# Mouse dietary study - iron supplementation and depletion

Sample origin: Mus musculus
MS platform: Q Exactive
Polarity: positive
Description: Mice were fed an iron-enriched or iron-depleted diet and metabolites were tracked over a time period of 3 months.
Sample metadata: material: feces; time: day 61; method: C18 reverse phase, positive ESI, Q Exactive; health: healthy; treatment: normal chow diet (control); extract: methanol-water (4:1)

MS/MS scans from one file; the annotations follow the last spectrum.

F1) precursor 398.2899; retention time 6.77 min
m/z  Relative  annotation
327.2319  100.0  C22H31O2+ loss of H9NO3
345.2425  42.8  C22H33O3+ loss of 2 H2O + NH3
253.1950  40.9  C19H25+
309.2219  6.5  C22H29O+ loss of H11NO4
145.1009  6.4  C11H13+
159.1167  6.0  C12H15+
363.2522  5.1
271.2054  5.0  C19H27O+
217.1227  3.6
219.1382  3.3
231.1382  3.3
147.1172  3.0
281.2250  2.8
299.2363  2.3
233.1529  2.3
305.8502  2.1
305.8792  2.1
171.1168  2.1
161.1330  1.9
273.1303  1.8
157.1008  1.7
143.0858  1.6
173.1328  1.6
185.1321  1.6
213.1647  1.6
107.0860  1.5
251.1804  1.5
135.1172  1.4
81.0703  1.4
133.1016  1.3
121.1015  1.3
199.1479  1.3
254.2023  1.2
215.1420  1.2
245.1540  1.2
119.0853  1.2
F2) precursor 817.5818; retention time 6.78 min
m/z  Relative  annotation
355.2632  100.0  C24H35O2+
373.2739  44.0  C24H37O3+
159.1169  16.0  C12H15+
337.2524  12.6  C24H33O+
161.1324  7.4  C12H17+
319.2428  5.8  C24H31+
173.1324  5.4  C13H17+
147.1169  5.0  C11H15+
213.1632  4.9
81.0704  4.5  C6H9+
199.1483  4.4  C15H19+
145.1015  3.8
313.2169  3.6
133.1016  3.6
343.2628  3.3
135.1173  3.2
193.1225  3.0
95.0860  2.9
185.1330  2.9
273.1845  2.8
105.0702  2.7
149.1325  2.7
181.1229  2.7
195.1376  2.7
109.1017  2.6
255.2118  2.5
131.0858  2.5
107.0858  2.5
187.1484  2.4
121.1015  2.4
207.1381  2.4
247.1692  2.3
175.1485  2.3
241.1955  2.1
93.0704  2.0
99.0443  2.0
F3) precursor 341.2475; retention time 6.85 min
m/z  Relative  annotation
341.2477  100.0  C23H33O2+ precursor
213.1641  12.5  C16H21+
281.2264  11.7  C21H29+ loss of C2H4O2
323.2373  10.7  C23H31O+ loss of H2O
171.1169  10.7  C13H15+
231.1378  7.2  C15H19O2+
199.1486  7.1  C15H19+
159.1167  6.9  C12H15+
105.0703  6.9  C8H9+
147.1169  6.3  C11H15+
185.1328  6.3  C14H17+
213.1281  6.1  C15H17O+
107.0859  5.9  C8H11+
119.0857  5.8  C9H11+
145.1015  5.5  C11H13+
279.2110  5.0  C21H27+ loss of C2H6O2
133.1014  4.9  C10H13+
93.0701  4.6  C7H9+
173.1334  4.4  C13H17+
161.1322  4.0  C12H17+
95.0863  3.7  C7H11+
259.1707  3.7  C17H23O2+ loss of C6H10
109.1015  3.6  C8H13+
245.1539  3.6  C16H21O2+ loss of C7H12
131.0859  3.5  C10H11+
187.1482  3.3  C14H19+
247.1694  3.3  C16H23O2+ loss of C7H10
305.2266  3.1  C23H29+ loss of 2 H2O
239.1806  3.0  C18H23+
81.0705  2.7  C6H9+
135.1170  2.7  C10H15+
211.1482  2.7  C16H19+
143.0862  2.5  C11H11+
157.1018  2.5  C12H13+
254.2036  2.3  C19H26+•
175.1483  2.3  C13H19+
F4) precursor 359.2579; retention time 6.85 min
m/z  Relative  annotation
341.2478  100.0  C23H33O2+ loss of H2O
359.2581  15.7  C23H35O3+ precursor
281.2265  14.1  C21H29+ loss of C2H6O3
171.1172  11.4  C13H15+
323.2376  10.5  C23H31O+ loss of 2 H2O
231.1384  10.4  C15H19O2+
159.1172  8.5  C12H15+
213.1275  8.0  C15H17O+
213.1640  8.0  C16H21+
199.1485  7.9  C15H19+
305.2264  7.8  C23H29+ loss of 3 H2O
279.2106  6.5  C21H27+ loss of C2H8O3
147.1172  5.9  C11H15+
105.0706  5.6  C8H9+
305.8561  5.2
161.1322  5.0  C12H17+
119.0858  4.9  C9H11+
341.2895  4.7
95.0862  4.6  C7H11+
233.1541  4.5  C15H21O2+
133.1014  4.4  C10H13+
305.8257  4.4
107.0861  4.3  C8H11+
173.1329  4.0  C13H17+
145.1013  3.8
185.1332  3.6
197.1329  3.4
121.1016  3.4
93.0704  3.3
135.1175  3.1
195.1168  2.7
305.7944  2.7
81.0705  2.6
131.0865  2.4
259.1690  2.4
247.1684  2.3
F5) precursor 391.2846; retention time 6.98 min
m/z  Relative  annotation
355.2634  100.0  C24H35O2+ loss of 2 H2O
373.2736  33.9  C24H37O3+ loss of H2O
149.0235  28.8  C8H5O3+
159.1171  27.7  C12H15+
337.2523  18.0  C24H33O+ loss of 3 H2O
105.0706  17.1  C8H9+
319.2431  14.4  C24H31+ loss of H8O4
133.1019  13.7  C10H13+
213.1652  11.4  C16H21+
173.1335  10.6  C13H17+
199.1489  10.1  C15H19+
145.1017  9.9  C11H13+
135.1174  9.0  C10H15+
119.0862  8.8  C9H11+
391.2874  8.7  C24H39O4+ precursor
305.9698  8.7
81.0706  8.7  C6H9+
161.1330  8.6  C12H17+
147.1173  7.0  C11H15+
107.0861  6.9  C8H11+
305.9395  6.7
121.1020  6.6  C9H13+
95.0863  6.5  C7H11+
93.0709  6.1  C7H9+
167.0342  5.9  C8H7O4+
131.0865  5.7  C10H11+
227.1813  4.9
185.1331  4.4  C14H17+
149.1333  4.4  C11H17+
91.0548  4.4  C7H7+
207.1391  4.3  C13H19O2+
239.1813  4.0
175.1488  3.7
109.1017  3.7
151.1126  3.4
160.0047  3.3
F6) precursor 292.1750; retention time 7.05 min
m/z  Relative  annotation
95.0861  100.0  C7H11+
215.1278  13.5  C11H19O4+ loss of C2H7NO2
155.1066  10.0  C9H15O2+
93.0706  2.2
113.0963  1.4
F7) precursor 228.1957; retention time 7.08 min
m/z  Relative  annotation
95.0861  100.0  C7H11+
175.1482  65.8  C13H19+ loss of 2 H2O + NH3
109.1016  51.1  C8H13+
81.0706  37.7  C6H9+
83.0862  29.8  C6H11+
97.1017  26.5  C7H13+
193.1587  24.3  C13H21O+ loss of H2O + NH3
133.1015  22.5  C10H13+ loss of C3H13NO2
119.0857  17.5  C9H11+
93.0705  13.2  C7H9+
147.1171  10.6  C11H15+ loss of C2H11NO2
228.1966  10.5  C13H26NO2+ precursor
151.1486  9.7  C11H19+ loss of C2H7NO2
111.0810  8.3  C7H11O+
105.0705  8.0  C8H9+
135.1170  7.8  C10H15+ loss of C3H11NO2
107.0859  7.7  C8H11+
211.1698  7.5  C13H23O2+ loss of NH3
97.0654  7.4  C6H9O+
137.0963  7.1
149.1327  6.3  C11H17+ loss of C2H9NO2
123.1172  6.1  C9H15+
121.1015  5.7  C9H13+
111.1174  5.4  C8H15+
91.0551  5.3  C7H7+
115.0754  5.1  C6H11O2+
79.0549  4.9  C6H7+
123.0816  4.2  C8H11O+
85.0655  3.9
210.1846  3.6
125.0961  3.2
151.1118  3.0
99.0805  2.8
F8) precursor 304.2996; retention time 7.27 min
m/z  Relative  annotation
304.2999  100.0  C21H38N+ precursor
91.0548  42.5  C7H7+
212.2374  23.8  C14H30N+ loss of C7H8
113.0601  11.3
125.0965  1.6
F9) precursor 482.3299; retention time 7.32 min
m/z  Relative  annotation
428.2980  100.0  C27H42NOS+ loss of 3 H2O
75.0270  93.0  C3H7S+
446.3084  38.8  C27H44NO2S+ loss of 2 H2O
337.2523  37.3  C24H33O+
319.2415  23.3
92.0535  15.2  C3H10NS+
209.1329  14.9  C16H17+
174.0949  13.7  C8H16NOS+
227.1438  13.6  C16H19O+
213.1638  12.0  C16H21+
149.0963  11.1  C10H13O+
227.1785  9.1
189.1283  8.4  C13H17O+
199.1476  7.0
231.1749  6.8  C16H23O+
380.2969  6.2  C26H38NO+
119.0862  6.0  C9H11+
229.2606  5.2
241.1969  5.2
134.8996  4.5
165.8691  4.3
145.0612  4.3
184.1104  4.3
176.1153  4.0
F10) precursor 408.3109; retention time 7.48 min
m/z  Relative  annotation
355.2633  100.0  C24H35O2+ loss of 2 H2O + NH3
309.2577  98.3  C23H33+ loss of CH9NO4
373.2739  69.4  C24H37O3+ loss of H2O + NH3
145.1013  30.2  C11H13+
337.2528  25.4  C24H33O+ loss of H9NO3
391.2842  21.6  C24H39O4+ loss of NH3
213.1637  11.9  C16H21+
149.1327  11.7  C11H17+
215.1796  10.2  C16H23+
319.2422  8.7
201.1640  8.4  C15H21+
245.1537  7.4
107.0859  6.3  C8H11+
227.1802  5.9
199.1487  5.4  C15H19+
159.1172  5.4  C12H15+
147.1170  5.3  C11H15+
81.0706  4.9  C6H9+
95.0864  4.6  C7H11+
119.0863  4.5  C9H11+
255.1751  4.5
135.1175  4.0  C10H15+
185.1333  3.9  C14H17+
161.1332  3.6  C12H17+
105.0708  3.6  C8H9+
227.1438  3.6
133.1018  3.5  C10H13+
259.1700  3.4
109.1019  3.2  C8H13+
93.0710  3.2  C7H9+
327.2697  3.0
163.1486  2.9  C12H19+
187.1492  2.9  C14H19+
121.1020  2.8  C9H13+
241.1961  2.8
247.1695  2.7
F11) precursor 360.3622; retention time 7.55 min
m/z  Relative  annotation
360.3627  100.0  C25H46N+ precursor
91.0548  41.0  C7H7+
268.2999  22.6  C18H38N+ loss of C7H8
306.0808  3.1
306.1099  2.0
306.0491  1.4
340.2709  1.2
242.2183  1.2
102.9048  1.1
244.0282  1.0
183.8970  1.0
F12) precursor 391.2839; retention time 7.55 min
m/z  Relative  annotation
309.2577  100.0  C23H33+ loss of CH6O4
355.2636  67.5  C24H35O2+ loss of 2 H2O
373.2733  36.3  C24H37O3+ loss of H2O
149.0234  36.2  C8H5O3+
145.1011  35.4  C11H13+
337.2529  22.5  C24H33O+ loss of 3 H2O
327.2675  18.6
149.1328  16.3  C11H17+
306.0748  15.8
215.1801  14.9  C16H23+
319.2425  12.8  C24H31+ loss of H8O4
306.0431  11.0
159.1171  10.5  C12H15+
245.1557  10.2
199.1491  9.3  C15H19+
147.1164  9.2  C11H15+
201.1637  9.2  C15H21+
306.1038  8.3
261.1853  8.1  C17H25O2+
107.0857  7.9  C8H11+
109.1014  6.7  C8H13+
161.1326  6.5  C12H17+
95.0862  6.4  C7H11+
227.1785  6.3
213.1645  6.0  C16H21+
186.9857  5.9
149.0972  5.9
93.0702  5.5
229.8067  5.5
306.1548  5.4
259.1710  5.4
309.2237  5.4
163.1492  5.1  C12H19+
135.1167  5.0
77.1114  4.3
F13) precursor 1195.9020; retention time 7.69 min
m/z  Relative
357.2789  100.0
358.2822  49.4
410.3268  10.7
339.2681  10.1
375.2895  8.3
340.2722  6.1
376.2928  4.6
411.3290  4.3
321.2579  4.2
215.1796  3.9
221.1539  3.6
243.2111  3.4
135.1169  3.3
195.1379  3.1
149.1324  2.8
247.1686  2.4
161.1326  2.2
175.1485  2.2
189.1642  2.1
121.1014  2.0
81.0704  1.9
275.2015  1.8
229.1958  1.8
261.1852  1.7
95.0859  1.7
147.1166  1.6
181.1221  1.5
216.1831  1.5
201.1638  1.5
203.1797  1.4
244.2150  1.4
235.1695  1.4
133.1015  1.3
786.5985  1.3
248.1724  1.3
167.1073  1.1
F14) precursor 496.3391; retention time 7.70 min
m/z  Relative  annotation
184.0734  100.0  C5H15NO4P+
104.1074  71.0  C5H14NO+
496.3396  21.5  C24H51NO7P+ precursor
86.0970  15.4  C5H12N+
478.3292  8.0  C24H49NO6P+ loss of H2O
125.0000  6.6  C2H6O4P+
149.0962  3.7
313.2727  2.2
F15) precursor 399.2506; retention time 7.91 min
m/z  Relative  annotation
199.0731  100.0  C6H16O5P+
299.1622  45.6  C12H28O6P+
101.0965  29.1  C6H13O+
98.9846  25.0  H4O4P+
83.0861  21.6  C6H11+
143.0106  16.6  C2H8O5P+
306.1143  15.8
306.1461  8.5
306.0741  8.4
399.2498  7.0  C18H40O7P+ precursor
243.0995  5.9  C8H20O6P+
124.9996  4.7  C2H6O4P+
187.9819  4.1
379.1825  4.0
171.9797  4.0
F16) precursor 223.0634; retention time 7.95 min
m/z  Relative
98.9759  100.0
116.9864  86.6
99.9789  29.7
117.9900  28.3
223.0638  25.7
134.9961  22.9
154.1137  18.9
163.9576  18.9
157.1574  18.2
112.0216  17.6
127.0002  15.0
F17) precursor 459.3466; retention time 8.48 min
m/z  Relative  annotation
165.0911  100.0  C10H13O2+
205.1224  16.8  C13H17O2+
441.3370  16.6  C29H45O3+ loss of H2O
149.0963  12.0  C10H13O+
81.0706  9.3  C6H9+
191.1068  8.5  C12H15O2+
177.0912  8.2  C11H13O2+
95.0861  7.4  C7H11+
109.1012  7.3  C8H13+
163.1130  6.3  C11H15O+
199.1131  6.3  C14H15O+
413.3434  6.3  C28H45O2+ loss of CH2O2
459.3486  5.9  C29H47O4+ precursor
423.3277  5.0  C29H43O2+ loss of 2 H2O
175.1125  4.9  C12H15O+
203.1081  4.3  C13H15O2+
83.0863  3.6
219.1395  3.5
135.1174  3.5
203.1431  3.4
97.1018  3.3
123.1171  3.0
137.0964  3.0
121.1017  2.9
201.1272  2.8
111.1179  2.6
187.1123  2.5
105.0704  2.4
149.1328  2.3
107.0864  2.2
231.1387  2.2
395.3311  2.0
189.1276  1.9
189.0918  1.9
101.9333  1.5
91.0789  1.4
F18) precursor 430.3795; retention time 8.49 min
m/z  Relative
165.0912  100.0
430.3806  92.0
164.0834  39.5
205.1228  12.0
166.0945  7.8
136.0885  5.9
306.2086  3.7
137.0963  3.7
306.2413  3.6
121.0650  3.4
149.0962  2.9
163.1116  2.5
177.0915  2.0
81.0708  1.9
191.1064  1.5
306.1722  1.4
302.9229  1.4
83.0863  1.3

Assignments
F1 (398.2899): Ion C22H40NO5+, likely [M+NH4]+ of C22H36O5; structure open. Likely class: Steroids and steroid derivatives.
Structure candidates for C22H36O5 [M+NH4]+, most likely first: Bisnorcholic acid, CC(C(=O)O)C1CCC2C3C(O)CC4CC(O)CCC4(C)C3CC(O)C12C: 0.40; Dinoravicholic acid, CC(C(=O)O)C1C(O)CC2C3C(O)CC4CC(O)CCC4(C)C3CCC21C: 0.08; Dinorhyocholic acid, CC(C(=O)O)C1CCC2C3C(O)C(O)C4CC(O)CCC4(C)C3CCC12C: 0.05; other: 0.47
F2 (817.5818): Ion formula C48H81O10+; adduct and structure open. Likely class: Steroids and steroid derivatives.
Structure candidates for C24H40O5 [2M+H]+, most likely first: Muricholic acid, CC(CCC(=O)O)C1CCC2C3C(O)C(O)C4CC(O)CCC4(C)C3CCC12C: 0.30; other: 0.70
F3 (341.2475): Ion formula C23H33O2+; adduct and structure open. Likely class: Steroids and steroid derivatives.
F4 (359.2579): Ion formula C23H35O3+; adduct and structure open. Likely class: Steroids and steroid derivatives.
F5 (391.2846): Ion formula C24H39O4+; adduct and structure open. Likely class: Steroids and steroid derivatives.
F6 (292.1750): Ion formula C13H26NO6+; adduct and structure open. Likely class: Carboxylic acids and derivatives.
F7 (228.1957): Ion formula C13H26NO2+; adduct and structure open. Likely class: Fatty Acyls.
F8 (304.2996): Benzododecinium, CCCCCCCCCCCC[N+](C)(C)Cc1ccccc1 or a close isomer (C21H38N, [M]+). Likely class: Benzene and substituted derivatives.
Structure candidates for C21H38N [M]+, most likely first: Benzododecinium, CCCCCCCCCCCC[N+](C)(C)Cc1ccccc1: 0.97; other: 0.03
F9 (482.3299): Ion C27H48NO4S+, likely [M+H]+ of C27H47NO4S; structure open.
Structure candidates for C27H47NO4S [M+H]+, most likely first: CSCCNC(=O)CCC(C)C1CCC2C3C(O)CC4CC(O)CCC4(C)C3CC(O)C12C: 0.45; CSCCNC(=O)CCC(C)C1CCC2C3C(O)C(O)C4CC(O)CCC4(C)C3CCC12C: 0.14; CSCCNC(=O)CCC(C)C1C(O)CC2C3C(O)CC4CC(O)CCC4(C)C3CCC21C (in silico): 0.03; other: 0.38
F10 (408.3109): Tentative: 12-Ketolithocholic acid (C24H38O4, [M+NH4]+), CC(CCC(=O)O)C1CCC2C3CCC4CC(O)CCC4(C)C3CC(=O)C12C, or a close isomer.
F11 (360.3622): Ion formula C25H46N+; adduct and structure open.
F12 (391.2839): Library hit: 12-Ketolithocholic acid; C24H38O4; [M+H]+; CC(CCC(=O)O)C1CCC2C3CCC4CC(O)CCC4(C)C3CC(=O)C12C. Class: Lipids and lipid-like molecules / Steroids and steroid derivatives.
F13 (1195.9020): Unassigned.
F14 (496.3391): Fragments are those of a lysophosphatidylcholine. Mass fits LPC 16:0, C24H50NO7P, as [M+H]+.
F15 (399.2506): [M+H]+ of C18H39O7P. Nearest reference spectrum Tri(butoxyethyl)phosphate, CCCCOCCOP(=O)(OCCOCCCC)OCCOCCCC; the fit is partial, so an isomer is as likely. Belongs to Organic acids and derivatives > Organic phosphoric acids and derivatives.
F16 (223.0634): Unknown.
F17 (459.3466): Ion formula C29H47O4+; adduct and structure open. Likely class: Prenol lipids.
F18 (430.3795): Unassigned.
